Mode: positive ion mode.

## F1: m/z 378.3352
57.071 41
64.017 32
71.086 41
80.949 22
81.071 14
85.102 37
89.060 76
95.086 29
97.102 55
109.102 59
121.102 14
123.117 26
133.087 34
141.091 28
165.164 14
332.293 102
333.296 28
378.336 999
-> Ion formula C22H45NNaO2+; adduct and structure open. Another ion of the same compound would help confirm this. Estimated probability 0.96. Eluted at 5.4 min.
Peak assignments: 378.336 = C22H45NNaO2+ (precursor); 332.293 = C20H39NNaO+ loss of C2H6O; 165.164 = C12H21+; 141.091 = C8H13O2+; 123.117 = C9H15+; 121.102 = C9H13+; 109.102 = C8H13+; 97.102 = C7H13+; 95.086 = C7H11+; 85.102 = C6H13+; 81.071 = C6H9+; 71.086 = C5H11+; 64.017 = C2H3NNa+; 57.071 = C4H9+

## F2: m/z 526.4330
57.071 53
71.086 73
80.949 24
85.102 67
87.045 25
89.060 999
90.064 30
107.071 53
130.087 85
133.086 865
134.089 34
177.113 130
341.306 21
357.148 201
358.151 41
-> Ion C27H60NO8+, likely [M+NH4]+ of C27H56O8; structure open. Likely class: Organooxygen compounds. Estimated probability 0.95. Eluted at 5.5 min.
Chance of each structure for C27H56O8 [M+NH4]+: CCCCCCCCCCCCCOCCOCCOCCOCCOCCOCCOCCO: 0.19; CCCCCCCCCCCC(C)OCCOCCOCCOCCOCCOCCOCCO (in silico): 0.10; other: 0.71
Peak assignments: 107.071 = C4H11O3+; 85.102 = C6H13+; 71.086 = C5H11+; 57.071 = C4H9+

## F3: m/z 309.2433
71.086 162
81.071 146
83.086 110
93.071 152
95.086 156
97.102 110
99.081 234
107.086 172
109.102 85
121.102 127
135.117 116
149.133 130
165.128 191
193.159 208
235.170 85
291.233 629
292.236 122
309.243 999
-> Ion formula C19H33O3+; adduct and structure open. Estimated probability 1.00. Eluted at 5.5 min.
Peak assignments: 309.243 = C19H33O3+ (precursor); 291.233 = C19H31O2+ loss of H2O; 235.170 = C15H23O2+ loss of C4H10O; 193.159 = C13H21O+; 165.128 = C11H17O+; 149.133 = C11H17+; 135.117 = C10H15+; 121.102 = C9H13+; 109.102 = C8H13+; 107.086 = C8H11+; 99.081 = C6H11O+; 97.102 = C7H13+; 95.086 = C7H11+; 93.071 = C7H9+; 83.086 = C6H11+; 81.071 = C6H9+; 71.086 = C5H11+

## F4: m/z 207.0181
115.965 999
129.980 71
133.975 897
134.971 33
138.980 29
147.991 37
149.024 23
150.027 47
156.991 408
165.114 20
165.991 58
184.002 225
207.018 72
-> No confident match or formula. Eluted at 5.6 min.

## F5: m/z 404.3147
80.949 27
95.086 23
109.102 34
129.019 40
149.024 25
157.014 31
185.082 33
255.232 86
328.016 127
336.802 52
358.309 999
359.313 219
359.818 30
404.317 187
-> Ion formula C23H43NNaO3+; adduct and structure open. Another ion of the same compound would help confirm this. Estimated probability 0.97. Eluted at 5.6 min.
Peak assignments: 404.317 = C23H43NNaO3+ (precursor); 358.309 = C22H41NNaO+ loss of CH2O2; 255.232 = C16H31O2+

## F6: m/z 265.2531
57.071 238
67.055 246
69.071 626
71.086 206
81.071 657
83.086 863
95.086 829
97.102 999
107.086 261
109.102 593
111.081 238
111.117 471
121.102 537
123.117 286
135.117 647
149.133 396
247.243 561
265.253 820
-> Ion formula C18H33O+; adduct and structure open. Likely class: Fatty Acyls. Estimated probability 1.00. Eluted at 5.7 min.
Peak assignments: 265.253 = C18H33O+ (precursor); 247.243 = C18H31+ loss of H2O; 149.133 = C11H17+; 135.117 = C10H15+; 123.117 = C9H15+; 121.102 = C9H13+; 111.117 = C8H15+; 111.081 = C7H11O+; 109.102 = C8H13+; 107.086 = C8H11+; 97.102 = C7H13+; 95.086 = C7H11+; 83.086 = C6H11+; 81.071 = C6H9+; 71.086 = C5H11+; 69.071 = C5H9+; 67.055 = C5H7+; 57.071 = C4H9+

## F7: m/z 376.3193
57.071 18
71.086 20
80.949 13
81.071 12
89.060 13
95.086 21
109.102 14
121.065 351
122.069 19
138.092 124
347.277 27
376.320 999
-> Ion formula C22H43NNaO2+; adduct and structure open. Another ion of the same compound would help confirm this. Estimated probability 0.98. Eluted at 5.7 min.
Peak assignments: 376.320 = C22H43NNaO2+ (precursor); 138.092 = C8H12NO+; 121.065 = C8H9O+; 109.102 = C8H13+; 95.086 = C7H11+; 71.086 = C5H11+; 57.071 = C4H9+

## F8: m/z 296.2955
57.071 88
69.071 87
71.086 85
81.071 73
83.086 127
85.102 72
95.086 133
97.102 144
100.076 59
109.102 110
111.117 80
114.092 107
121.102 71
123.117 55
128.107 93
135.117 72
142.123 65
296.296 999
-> Ion formula C19H38NO+; adduct and structure open. Likely class: Fatty Acyls. Estimated probability 1.00. Eluted at 6.1 min.
Peak assignments: 296.296 = C19H38NO+ (precursor); 142.123 = C8H16NO+; 135.117 = C10H15+; 128.107 = C7H14NO+; 123.117 = C9H15+; 121.102 = C9H13+; 114.092 = C6H12NO+; 111.117 = C8H15+; 109.102 = C8H13+; 100.076 = C5H10NO+; 97.102 = C7H13+; 95.086 = C7H11+; 85.102 = C6H13+; 83.086 = C6H11+; 81.071 = C6H9+; 71.086 = C5H11+; 69.071 = C5H9+; 57.071 = C4H9+

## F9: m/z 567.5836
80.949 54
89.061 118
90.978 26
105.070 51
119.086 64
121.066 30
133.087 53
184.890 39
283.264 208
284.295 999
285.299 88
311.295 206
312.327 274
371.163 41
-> Ion formula C36H75N2O2+; adduct and structure open. Estimated probability 0.97. Eluted at 6.6 min.
Peak assignments: 312.327 = C20H42NO+; 311.295 = C20H39O2+; 284.295 = C18H38NO+; 283.264 = C18H35O2+; 119.086 = C9H11+; 105.070 = C8H9+

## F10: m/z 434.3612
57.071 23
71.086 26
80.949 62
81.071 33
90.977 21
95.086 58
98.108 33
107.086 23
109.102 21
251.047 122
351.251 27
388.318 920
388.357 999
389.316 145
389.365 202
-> Ion formula C25H49NNaO3+; adduct and structure open. Another ion of the same compound would help confirm this. Estimated probability 0.94. Eluted at 6.9 min.
Peak assignments: 388.357 = C24H47NNaO+ loss of CH2O2; 95.086 = C7H11+

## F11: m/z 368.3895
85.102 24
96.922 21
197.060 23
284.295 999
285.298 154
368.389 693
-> Ion C24H50NO+, likely [M+H]+ of C24H49NO; structure open. Estimated probability 0.96. Eluted at 8.4 min.
Peak assignments: 368.389 = C24H50NO+ (precursor); 284.295 = C18H38NO+ loss of C6H12

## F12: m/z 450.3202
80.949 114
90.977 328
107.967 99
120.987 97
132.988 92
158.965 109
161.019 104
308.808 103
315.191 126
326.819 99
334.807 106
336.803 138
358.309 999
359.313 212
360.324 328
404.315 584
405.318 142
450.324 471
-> No confident match or formula. Eluted at 9.8 min.

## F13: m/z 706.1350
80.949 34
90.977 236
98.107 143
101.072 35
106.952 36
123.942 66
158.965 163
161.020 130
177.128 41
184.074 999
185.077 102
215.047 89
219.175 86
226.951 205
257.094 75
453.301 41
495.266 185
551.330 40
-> No confident match or formula. Eluted at 9.9 min.

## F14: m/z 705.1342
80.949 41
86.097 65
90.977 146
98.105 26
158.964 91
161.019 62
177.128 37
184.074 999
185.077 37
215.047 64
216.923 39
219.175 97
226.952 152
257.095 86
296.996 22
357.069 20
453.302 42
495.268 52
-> No confident match or formula. Eluted at 10.0 min.

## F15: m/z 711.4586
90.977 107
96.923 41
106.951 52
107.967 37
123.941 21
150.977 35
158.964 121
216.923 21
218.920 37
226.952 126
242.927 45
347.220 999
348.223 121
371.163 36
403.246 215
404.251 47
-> No annotation. Eluted at 10.4 min.

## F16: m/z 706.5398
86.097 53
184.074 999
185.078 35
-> Ion C38H77NO8P+, likely [M+H]+ of C38H76NO8P; structure open. Estimated probability 0.97. Eluted at 10.8 min.
Peak assignments: 184.074 = C5H15NO4P+; 86.097 = C5H12N+

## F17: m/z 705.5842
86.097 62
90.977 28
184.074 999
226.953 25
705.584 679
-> Not annotated. Eluted at 11.2 min.

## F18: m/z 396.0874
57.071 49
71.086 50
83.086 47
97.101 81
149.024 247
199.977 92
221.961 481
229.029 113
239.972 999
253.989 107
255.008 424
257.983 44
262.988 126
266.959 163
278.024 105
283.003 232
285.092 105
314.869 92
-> Not annotated. Eluted at 13.5 min.

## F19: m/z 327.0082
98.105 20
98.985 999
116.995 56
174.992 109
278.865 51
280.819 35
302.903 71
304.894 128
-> Ion formula C9H19Cl3O4P+; adduct and structure open. Likely class: Organic phosphoric acids and derivatives. Estimated probability 0.97. Eluted at 14.0 min.

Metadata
Organism or sample type: Mus musculus
Mass spectrometer: Q Exactive Plus
Study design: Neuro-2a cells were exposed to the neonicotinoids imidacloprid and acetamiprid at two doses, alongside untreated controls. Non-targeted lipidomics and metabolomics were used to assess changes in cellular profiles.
Run details: strain: Neuro-2a; treatment: imidacloprid; material: cells
Data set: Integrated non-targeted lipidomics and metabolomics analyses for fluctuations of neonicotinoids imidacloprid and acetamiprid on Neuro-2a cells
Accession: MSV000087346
